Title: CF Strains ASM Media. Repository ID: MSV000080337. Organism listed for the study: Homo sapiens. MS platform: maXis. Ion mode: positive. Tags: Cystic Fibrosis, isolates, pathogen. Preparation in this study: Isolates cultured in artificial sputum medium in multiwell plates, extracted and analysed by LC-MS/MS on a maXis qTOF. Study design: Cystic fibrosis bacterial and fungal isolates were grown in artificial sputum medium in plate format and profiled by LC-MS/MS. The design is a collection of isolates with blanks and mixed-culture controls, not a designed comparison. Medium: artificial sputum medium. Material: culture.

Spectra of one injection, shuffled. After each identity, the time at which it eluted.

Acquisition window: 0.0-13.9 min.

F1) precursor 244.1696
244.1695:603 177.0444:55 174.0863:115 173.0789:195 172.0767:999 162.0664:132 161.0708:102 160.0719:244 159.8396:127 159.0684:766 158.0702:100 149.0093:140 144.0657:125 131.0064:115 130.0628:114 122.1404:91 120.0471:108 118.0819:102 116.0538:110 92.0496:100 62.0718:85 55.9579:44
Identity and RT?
Likely formula C16H21NO ([M+H]+, ion C16H22NO+). It comes off at 5.7 min.
Peak formulas, by exact mass: 244.1695: precursor; 172.0767: C11H10NO+ (loss of C5H12); 92.0496: C6H6N+ (loss of C10H16O)
Chance of each structure for C16H21NO [M+H]+: HHQ, CCCCCCCc1cc(=O)c2ccccc2[nH]1: 0.13; 2-(5-methylhexyl)-1H-quinolin-4-one, CC(C)CCCCc1cc(=O)c2ccccc2[nH]1: 0.08; not listed: 0.79

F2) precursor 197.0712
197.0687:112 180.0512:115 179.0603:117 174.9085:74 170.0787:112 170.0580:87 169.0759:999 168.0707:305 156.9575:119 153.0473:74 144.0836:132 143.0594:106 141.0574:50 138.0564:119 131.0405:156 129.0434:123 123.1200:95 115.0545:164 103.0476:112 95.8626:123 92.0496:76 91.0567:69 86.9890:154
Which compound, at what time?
Likely formula C12H8N2O ([M+H]+, ion C12H9N2O+). It comes off at 5.4 min.
Peak formulas, by exact mass: 197.0687: precursor; 179.0603: C12H7N2+ (loss of H2O); 169.0759: C11H9N2+ (loss of CO); 143.0594: C9H7N2+ (loss of C3H2O); 129.0434: C8H5N2+ (loss of C4H4O); 115.0545: C9H7+ (loss of C3H2N2O); 92.0496: C6H6N+ (loss of C6H3NO)
Chance of each structure for C12H8N2O [M+H]+: 2-Hydroxyphenanzine, Oc1ccc2nc3ccccc3nc2c1: 0.16; not listed: 0.84

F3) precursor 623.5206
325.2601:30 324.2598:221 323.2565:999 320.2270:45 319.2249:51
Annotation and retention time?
Ion formula C36H72NaO6+; adduct and structure open. It comes off at 7.6 min.

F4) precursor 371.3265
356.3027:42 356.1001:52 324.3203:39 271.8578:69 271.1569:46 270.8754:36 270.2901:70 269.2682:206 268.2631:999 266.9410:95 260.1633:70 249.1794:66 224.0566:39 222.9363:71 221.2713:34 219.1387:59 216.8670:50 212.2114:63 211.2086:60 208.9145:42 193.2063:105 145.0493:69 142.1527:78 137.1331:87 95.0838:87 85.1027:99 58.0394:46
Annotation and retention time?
Ion formula C21H43N2O3+; adduct and structure open. It comes off at 6.0 min.
Peak formulas, by exact mass: 268.2631: C17H34NO+ (loss of C4H9NO2); 137.1331: C10H17+

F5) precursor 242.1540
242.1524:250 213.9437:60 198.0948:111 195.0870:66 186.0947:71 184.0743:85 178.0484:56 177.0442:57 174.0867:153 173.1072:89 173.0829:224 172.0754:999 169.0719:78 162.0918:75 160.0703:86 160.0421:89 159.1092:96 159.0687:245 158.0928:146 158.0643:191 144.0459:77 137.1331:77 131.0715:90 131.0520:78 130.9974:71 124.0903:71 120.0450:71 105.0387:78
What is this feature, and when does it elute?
Ion formula C16H20NO+; adduct and structure open. Class: Quinolines and derivatives. It comes off at 5.0 min.
Peak formulas, by exact mass: 242.1524: precursor; 184.0743: C12H10NO+ (loss of C4H10); 172.0754: C11H10NO+ (loss of C5H10); 162.0918: C10H12NO+ (loss of C6H8); 137.1331: C10H17+ (loss of C6H3NO); 120.0450: C7H6NO+ (loss of C9H14)
